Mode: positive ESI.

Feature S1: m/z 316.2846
very strong (50-100%): 280.264 [C18H34NO+ loss of 2 H2O] | strong (20-50%): 72.045 [C3H6NO+] | medium (5-20%): 55.055 [C4H7+]; 69.071 [C5H9+]; 81.070 [C6H9+]; 95.086 [C7H11+]; 114.092 [C6H12NO+]; 128.107 [C7H14NO+]; 142.123 [C8H16NO+]; 156.139 [C9H18NO+]; 298.275 [C18H36NO2+ loss of H2O] | weak (0-5%): 83.086 [C6H11+]; 114.072; 170.154 [C10H20NO+]
Annotation?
Ion formula C18H38NO3+; adduct and structure open. Retention 7.5 min.

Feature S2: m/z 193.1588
very strong (50-100%): 95.086 [C7H11+ loss of C6H10O]; 175.148 [C13H19+ loss of H2O]; 193.159 [precursor] | strong (20-50%): 67.055 [C5H7+]; 81.070 [C6H9+]; 93.070 [C7H9+]; 105.070 [C8H9+ loss of C5H12O]; 107.086 [C8H11+ loss of C5H10O]; 109.101 [C8H13+ loss of C5H8O]; 119.086 [C9H11+ loss of C4H10O]; 133.101 [C10H13+ loss of C3H8O]; 147.117 [C11H15+ loss of C2H6O]; 149.132 [C11H17+ loss of C2H4O] | medium (5-20%): 135.117 [C10H15+ loss of C3H6O]
What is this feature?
Ion formula C13H21O+; adduct and structure open. Possibly formed in the source. Retention 7.4 min.

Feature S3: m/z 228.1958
very strong (50-100%): 95.086 [C7H11+]; 109.102 [C8H13+] | strong (20-50%): 55.055 [C4H7+]; 67.055 [C5H7+]; 69.071 [C5H9+]; 81.070 [C6H9+]; 83.086 [C6H11+]; 97.102 [C7H13+]; 175.148 [C13H19+ loss of 2 H2O + NH3] | medium (5-20%): 93.070 [C7H9+]; 119.086 [C9H11+]; 123.117 [C9H15+]; 133.101 [C10H13+ loss of C3H13NO2]; 193.159 [C13H21O+ loss of H2O + NH3]
Best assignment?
Ion formula C13H26NO2+; adduct and structure open. Class: Fatty Acyls. Retention 7.6 min.

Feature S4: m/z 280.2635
very strong (50-100%): 72.045 [C3H6NO+] | strong (20-50%): 280.264 [precursor] | medium (5-20%): 55.055 [C4H7+]; 67.055 [C5H7+]; 69.070 [C5H9+]; 74.097 [C4H12N+]; 81.070 [C6H9+]; 83.086 [C6H11+]; 95.086 [C7H11+]; 109.101 [C8H13+]; 114.092 [C6H12NO+]; 128.107 [C7H14NO+]; 142.123 [C8H16NO+]; 156.139 [C9H18NO+]
Annotation?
Ion formula C18H34NO+; adduct and structure open. Retention 7.6 min.

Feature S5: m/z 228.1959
very strong (50-100%): 95.086 [C7H11+]; 109.102 [C8H13+] | strong (20-50%): 55.055 [C4H7+]; 67.055 [C5H7+]; 69.071 [C5H9+]; 81.070 [C6H9+]; 83.086 [C6H11+]; 97.102 [C7H13+]; 175.148 [C13H19+ loss of 2 H2O + NH3] | medium (5-20%): 93.070 [C7H9+]; 119.086 [C9H11+]; 123.117 [C9H15+]; 133.101 [C10H13+ loss of C3H13NO2]; 193.159 [C13H21O+ loss of H2O + NH3]
What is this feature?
Ion formula C13H26NO2+; adduct and structure open. Retention 7.4 min.

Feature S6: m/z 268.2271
very strong (50-100%): 72.045 [C3H6NO+]; 268.227 [precursor] | strong (20-50%): 67.055 [C5H7+]; 74.097 [C4H12N+]; 81.071 [C6H9+]; 95.086 [C7H11+]; 121.102 [C9H13+] | medium (5-20%): 55.055 [C4H7+]; 57.070 [C4H9+]; 93.070 [C7H9+]; 107.086 [C8H11+]; 109.101 [C8H13+]; 114.091 [C6H12NO+]; 250.216
What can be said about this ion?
Ion formula C16H30NO2+; adduct and structure open. Retention 7.3 min.

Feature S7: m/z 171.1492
very strong (50-100%): 72.045 [C3H6NO+ loss of C6H13N]; 89.071 [C3H9N2O+ loss of C6H10]; 171.150 [precursor] | strong (20-50%): 57.071 [C4H9+]; 69.071 [C5H9+]; 83.086 [C6H11+ loss of C3H8N2O] | medium (5-20%): 55.055 [C4H7+]; 88.953; 148.977 | weak (0-5%): 73.029; 97.008; 125.133; 128.951; 130.967
What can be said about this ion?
C9H19N2O+; most likely C9H18N2O as [M+H]+. No structure assigned. Retention 7.7 min.
Ranked candidates for C9H18N2O [M+H]+: 3-Cyclohexyl-1,1-dimethylurea, CN(C)C(=O)NC1CCCCC1 (0.49); none of these (0.51)

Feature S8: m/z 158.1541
very strong (50-100%): 158.154 [precursor] | strong (20-50%): 102.092 [C5H12NO+ loss of C4H8] | medium (5-20%): 57.071 [C4H9+] | weak (0-5%): 55.935; 125.003; 128.951; 146.962
Which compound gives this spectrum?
C9H20NO+; most likely C9H19NO as [M+H]+. No structure assigned. Retention 7.3 min.

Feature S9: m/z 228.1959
very strong (50-100%): 95.086 [C7H11+]; 109.101 [C8H13+] | strong (20-50%): 55.055 [C4H7+]; 67.055 [C5H7+]; 81.070 [C6H9+]; 83.086 [C6H11+]; 97.102 [C7H13+]; 175.148 [C13H19+ loss of 2 H2O + NH3] | medium (5-20%): 69.070 [C5H9+]; 93.070 [C7H9+]; 119.086 [C9H11+]; 123.117 [C9H15+]; 133.101 [C10H13+ loss of C3H13NO2]; 193.159 [C13H21O+ loss of H2O + NH3]
What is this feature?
Ion formula C13H26NO2+; adduct and structure open. Class: Fatty Acyls. Retention 7.5 min.

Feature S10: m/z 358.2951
very strong (50-100%): 74.097 [C4H12N+]; 210.185 [C13H24NO+]; 322.274 | strong (20-50%): 72.045 [C3H6NO+]; 81.071 [C6H9+]; 95.086 [C7H11+]; 217.956; 224.201 [C14H26NO+]; 277.216 | medium (5-20%): 71.086 [C5H11+]; 93.070 [C7H9+]; 99.081 [C6H11O+]; 184.170 [C11H22NO+]; 212.165 [C12H22NO2+]
Identity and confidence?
Ion formula C20H40NO4+; adduct and structure open. Retention 7.5 min.

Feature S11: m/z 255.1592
very strong (50-100%): 57.071 [C4H9+]; 139.075 [C8H11O2+]; 195.138 [C12H19O2+ loss of C2H4O2] | strong (20-50%): 125.060 [C7H9O2+] | medium (5-20%): 83.086 [C6H11+]; 95.086 [C7H11+]; 97.102 [C7H13+]; 109.102 [C8H13+]; 111.081 [C7H11O+]; 135.081 [C9H11O+]; 149.133 [C11H17+]; 151.148 [C11H19+]; 167.143 [C11H19O+ loss of C3H4O3]; 255.160 [precursor]
Which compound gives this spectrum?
Ion formula C14H23O4+; adduct and structure open. Retention 7.8 min.

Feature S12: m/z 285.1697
very strong (50-100%): 57.071 [C4H9+]; 249.149 [C15H21O3+ loss of 2 H2O] | strong (20-50%): 207.138 [C13H19O2+ loss of C2H6O3] | medium (5-20%): 55.055 [C4H7+]; 67.055 [C5H7+]; 81.070 [C6H9+]; 95.086 [C7H11+]; 109.102 [C8H13+]; 127.112 [C8H15O+]; 141.091 [C8H13O2+]; 165.091 [C10H13O2+]; 165.128 [C11H17O+]; 211.096; 267.159
Best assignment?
C15H25O5+; most likely C15H24O5 as [M+H]+. No structure assigned. Retention 7.4 min.
Ranked candidates for C15H24O5 [M+H]+: Dihydroartemisinin, CC1CCC2C(C)C(O)OC3OC4(C)CCC1C32OO4 (0.14); CC(C)(C)C1(O)CC2OCCC23COC2OCC(O)C231 (0.03); none of these (0.83)

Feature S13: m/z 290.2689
very strong (50-100%): 242.248 [C15H32NO+ loss of CH4O2]; 290.269 [precursor] | medium (5-20%): 56.050 [C3H6N+]; 57.071 [C4H9+]; 58.066 [C3H8N+]; 74.061 [C3H8NO+]; 88.076 [C4H10NO+]; 118.087 [C5H12NO2+]; 122.081 [C4H12NO3+] | weak (0-5%): 60.045; 71.086 [C5H11+]; 85.102; 86.061; 272.258
Which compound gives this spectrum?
C16H36NO3+; most likely C16H35NO3 as [M+H]+. No structure assigned. Class: Organonitrogen compounds. Retention 7.5 min.
Ranked candidates for C16H35NO3 [M+H]+: N,N-bis(2-hydroxyethyl)dodecan-1-amine oxide, CCCCCCCCCCCC[N+]([O-])(CCO)CCO (0.49); none of these (0.51)

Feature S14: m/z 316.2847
very strong (50-100%): 280.264 [C18H34NO+ loss of 2 H2O] | strong (20-50%): 72.045 [C3H6NO+] | medium (5-20%): 69.071 [C5H9+]; 81.070 [C6H9+]; 95.086 [C7H11+]; 109.102 [C8H13+]; 114.092 [C6H12NO+]; 128.107 [C7H14NO+]; 142.123 [C8H16NO+]; 147.081; 298.275 [C18H36NO2+ loss of H2O] | weak (0-5%): 83.086 [C6H11+]; 148.084; 156.138 [C9H18NO+]
What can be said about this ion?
Ion formula C18H38NO3+; adduct and structure open. Retention 8.0 min.

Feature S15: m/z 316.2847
very strong (50-100%): 280.264 [C18H34NO+ loss of 2 H2O] | strong (20-50%): 72.045 [C3H6NO+] | medium (5-20%): 69.071 [C5H9+]; 81.071 [C6H9+]; 83.086 [C6H11+]; 95.086 [C7H11+]; 114.092 [C6H12NO+]; 128.107 [C7H14NO+]; 142.123 [C8H16NO+]; 246.022; 298.274 | weak (0-5%): 55.055 [C4H7+]; 109.102 [C8H13+]; 156.138
Best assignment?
Ion formula C18H38NO3+; adduct and structure open. Retention 7.8 min.

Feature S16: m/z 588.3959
very strong (50-100%): 171.138 [C10H19O2+] | strong (20-50%): 89.060 [C4H9O2+] | medium (5-20%): 101.060 [C5H9O2+]; 133.086 [C6H13O3+]; 216.859 | weak (0-5%): 57.034 [C3H5O+]; 57.070; 74.097; 145.086
What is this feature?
C27H58NO12+; most likely C27H54O12 as [M+NH4]+. No structure assigned. Class: Glycerolipids. Retention 8.0 min.
Ranked candidates for C27H54O12 [M+NH4]+: CCCCCCCC(=O)OCCOCCOCCOCCOCC(O)COCCOCCOCCOCCO (0.48); CCCCCCCC(=O)OCCOCCOCCOCCOCCOCCOCCOCCOCC(O)CO (0.08); none of these (0.44)

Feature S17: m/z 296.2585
very strong (50-100%): 296.259 [precursor] | strong (20-50%): 69.071 [C5H9+]; 72.045 [C3H6NO+]; 81.070 [C6H9+]; 95.086 [C7H11+]; 251.201 [C16H27O2+ loss of C2H7N] | medium (5-20%): 67.055 [C5H7+]; 83.086 [C6H11+]; 93.070 [C7H9+]; 97.065 [C6H9O+]; 107.086 [C8H11+]; 109.102 [C8H13+]; 121.102 [C9H13+]; 135.117 [C10H15+]
Annotation?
Ion formula C18H34NO2+; adduct and structure open. Retention 8.0 min.

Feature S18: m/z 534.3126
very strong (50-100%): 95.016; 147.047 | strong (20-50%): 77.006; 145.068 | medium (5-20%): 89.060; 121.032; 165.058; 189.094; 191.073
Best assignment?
Not annotated. Retention 7.6 min.

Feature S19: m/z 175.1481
very strong (50-100%): 119.086 [C9H11+ loss of C4H8]; 175.148 [precursor] | strong (20-50%): 81.070 [C6H9+ loss of C7H10]; 91.055 [C7H7+ loss of C6H12]; 105.070 [C8H9+ loss of C5H10]; 133.101 [C10H13+ loss of C3H6]; 147.117 [C11H15+ loss of C2H4] | medium (5-20%): 79.055 [C6H7+ loss of C7H12]; 93.070 [C7H9+ loss of C6H10]; 95.086 [C7H11+ loss of C6H8]; 107.086 [C8H11+ loss of C5H8]; 128.987; 147.080; 152.002
Best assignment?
Ion formula C13H19+; adduct and structure open. Possibly formed in the source. Retention 7.4 min.

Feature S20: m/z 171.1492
very strong (50-100%): 72.045 [C3H6NO+ loss of C6H13N]; 89.071 [C3H9N2O+ loss of C6H10]; 171.150 [precursor] | strong (20-50%): 83.086 [C6H11+ loss of C3H8N2O] | medium (5-20%): 55.055 [C4H7+]; 69.071 [C5H9+]; 71.050 [C4H7O+]; 93.070 [C7H9+ loss of C2H10N2O]; 95.086 [C7H11+ loss of C2H8N2O]; 97.065 [C6H9O+ loss of C3H10N2]; 148.977; 153.128 | weak (0-5%): 81.070 [C6H9+ loss of C3H10N2O]; 111.081 [C7H11O+ loss of C2H8N2]
What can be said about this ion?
C9H19N2O+; most likely C9H18N2O as [M+H]+. No structure assigned. Retention 7.3 min.
Ranked candidates for C9H18N2O [M+H]+: 3-Cyclohexyl-1,1-dimethylurea, CN(C)C(=O)NC1CCCCC1 (0.49); none of these (0.51)

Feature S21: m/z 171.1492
very strong (50-100%): 72.045 [C3H6NO+ loss of C6H13N]; 89.071 [C3H9N2O+ loss of C6H10]; 171.150 [precursor] | strong (20-50%): 57.071 [C4H9+]; 83.086 [C6H11+ loss of C3H8N2O] | medium (5-20%): 55.055 [C4H7+]; 69.071 [C5H9+]; 73.029; 148.977 | weak (0-5%): 88.953; 125.961; 129.953; 147.964; 148.019
Identity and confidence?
C9H19N2O+; most likely C9H18N2O as [M+H]+. No structure assigned. Retention 8.0 min.
Ranked candidates for C9H18N2O [M+H]+: 3-Cyclohexyl-1,1-dimethylurea, CN(C)C(=O)NC1CCCCC1 (0.49); none of these (0.51)

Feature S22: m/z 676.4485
very strong (50-100%): 89.060 [C4H9O2+]; 171.138 [C10H19O2+] | strong (20-50%): 133.086 [C6H13O3+] | medium (5-20%): 57.070 [C4H9+]; 74.097; 87.045 [C4H7O2+]; 101.060 [C5H9O2+]; 145.086 [C7H13O3+]; 177.112 [C8H17O4+] | weak (0-5%): 73.029 [C3H5O2+]
Which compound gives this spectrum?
C31H66NO14+; most likely C31H62O14 as [M+NH4]+. No structure assigned. Class: Glycerolipids. Retention 8.0 min.
Ranked candidates for C31H62O14 [M+NH4]+: CCCCCCCC(=O)OCCOCCOCCOCCOCCOCCOCC(O)COCCOCCOCCOCCO (in silico) (0.11); CCCCCCCC(=O)OCCOCCOCCOCCOCCOCCOCCOCCOCCOCCOCC(O)CO (in silico) (0.04); CCCCCCCC(=O)OCCOCCOCCOCCOCCOCCOCCOCC(O)COCCOCCOCCO (in silico) (0.03); none of these (0.82)

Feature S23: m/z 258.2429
very strong (50-100%): 118.087 [C5H12NO2+]; 258.243 [precursor] | strong (20-50%): 57.071 [C4H9+]; 58.066 [C3H8N+]; 72.081 [C4H10N+]; 86.061 [C4H8NO+]; 88.076 [C4H10NO+]; 228.233 [C14H30NO+ loss of CH2O]; 240.232 [C15H30NO+ loss of H2O] | medium (5-20%): 56.050 [C3H6N+]; 60.045 [C2H6NO+]; 69.071 [C5H9+]; 71.086 [C5H11+]; 74.061 [C3H8NO+]
What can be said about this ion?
Ion formula C15H32NO2+; adduct and structure open. Retention 8.0 min.

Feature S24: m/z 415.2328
very strong (50-100%): 97.102 [C7H13+]; 125.096 [C8H13O+] | strong (20-50%): 55.055 [C4H7+]; 74.097; 83.086 [C6H11+]; 107.086 [C8H11+]; 189.112 [C9H17O4+] | medium (5-20%): 67.055 [C5H7+]; 69.034 [C4H5O+]; 79.055 [C6H7+]; 81.070 [C6H9+]; 227.128 [C12H19O4+]; 312.289; 415.229 [precursor]
What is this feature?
Ion formula C21H35O8+; adduct and structure open. Retention 7.3 min.

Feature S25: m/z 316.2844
very strong (50-100%): 280.264 [C18H34NO+ loss of 2 H2O] | strong (20-50%): 72.045 [C3H6NO+] | medium (5-20%): 60.045 [C2H6NO+]; 69.071 [C5H9+]; 81.070 [C6H9+]; 83.086 [C6H11+]; 95.086 [C7H11+]; 109.101 [C8H13+]; 114.092 [C6H12NO+]; 128.107 [C7H14NO+]; 142.123 [C8H16NO+]; 298.274 [C18H36NO2+ loss of H2O] | weak (0-5%): 55.055 [C4H7+]; 67.055 [C5H7+]
Identity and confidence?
Ion formula C18H38NO3+; adduct and structure open. Retention 7.7 min.

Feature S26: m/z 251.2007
very strong (50-100%): 67.055 [C5H7+]; 81.070 [C6H9+]; 95.086 [C7H11+]; 251.201 [precursor] | strong (20-50%): 69.071 [C5H9+]; 71.050 [C4H7O+]; 83.086 [C6H11+]; 93.070 [C7H9+]; 107.086 [C8H11+]; 109.102 [C8H13+]; 121.102 [C9H13+]; 175.148 [C13H19+ loss of C3H8O2]; 215.179 [C16H23+ loss of 2 H2O]; 233.190
Best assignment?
Ion formula C16H27O2+; adduct and structure open. Class: Fatty Acyls. Retention 7.9 min.

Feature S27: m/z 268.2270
very strong (50-100%): 268.227 [precursor] | strong (20-50%): 74.097 [C4H12N+]; 85.102 [C6H13+]; 113.096 [C7H13O+]; 156.138 [C9H18NO+] | medium (5-20%): 57.071 [C4H9+]; 72.045 [C3H6NO+]; 93.070 [C7H9+]; 95.086 [C7H11+]; 109.102 [C8H13+]; 195.175 [C13H23O+ loss of C3H7NO]; 250.179 | weak (0-5%): 107.086 [C8H11+]; 121.102 [C9H13+]
Which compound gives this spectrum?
Ion formula C16H30NO2+; adduct and structure open. Retention 7.4 min.

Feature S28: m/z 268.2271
very strong (50-100%): 69.071 [C5H9+]; 113.060 [C6H9O2+]; 268.227 [precursor] | strong (20-50%): 74.097 [C4H12N+]; 181.159 [C12H21O+ loss of C4H9NO]; 217.140; 223.169 [C14H23O2+ loss of C2H7N] | medium (5-20%): 71.050 [C4H7O+]; 97.065 [C6H9O+]; 109.101 [C8H13+]; 114.092 [C6H12NO+]; 121.101 [C9H13+]; 163.148 [C12H19+]; 205.159 [C14H21O+ loss of C2H9NO]
Annotation?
Ion formula C16H30NO2+; adduct and structure open. Retention 7.6 min.

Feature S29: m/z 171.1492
very strong (50-100%): 72.045 [C3H6NO+ loss of C6H13N]; 89.071 [C3H9N2O+ loss of C6H10]; 171.150 [precursor] | strong (20-50%): 83.086 [C6H11+ loss of C3H8N2O] | medium (5-20%): 55.055 [C4H7+]; 57.071 [C4H9+]; 69.070 [C5H9+]; 88.953; 148.977 | weak (0-5%): 144.967; 148.019
What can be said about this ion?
C9H19N2O+; most likely C9H18N2O as [M+H]+. No structure assigned. Retention 7.4 min.
Ranked candidates for C9H18N2O [M+H]+: 3-Cyclohexyl-1,1-dimethylurea, CN(C)C(=O)NC1CCCCC1 (0.50); none of these (0.50)

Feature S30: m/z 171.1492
very strong (50-100%): 72.045 [C3H6NO+ loss of C6H13N]; 89.071 [C3H9N2O+ loss of C6H10]; 171.149 [precursor] | strong (20-50%): 57.071 [C4H9+]; 83.086 [C6H11+ loss of C3H8N2O] | medium (5-20%): 55.055 [C4H7+]; 143.086; 148.977 | weak (0-5%): 67.055; 69.070 [C5H9+]; 88.953; 109.102; 128.062; 148.018
Annotation?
C9H19N2O+; most likely C9H18N2O as [M+H]+. No structure assigned. Retention 7.6 min.
Ranked candidates for C9H18N2O [M+H]+: 3-Cyclohexyl-1,1-dimethylurea, CN(C)C(=O)NC1CCCCC1 (0.49); none of these (0.51)

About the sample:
Mass spectrometer: Q Exactive HF
Preparation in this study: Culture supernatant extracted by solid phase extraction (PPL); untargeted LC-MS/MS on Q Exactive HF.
Study design: Exo-metabolomics of culture supernatant from iron oxidizing bacteria, compared with medium blanks. Supernatants were solid phase extracted and analysed by untargeted LC-MS/MS.
Sample: extract: solid phase extraction (PPL); run type: medium control
Dataset: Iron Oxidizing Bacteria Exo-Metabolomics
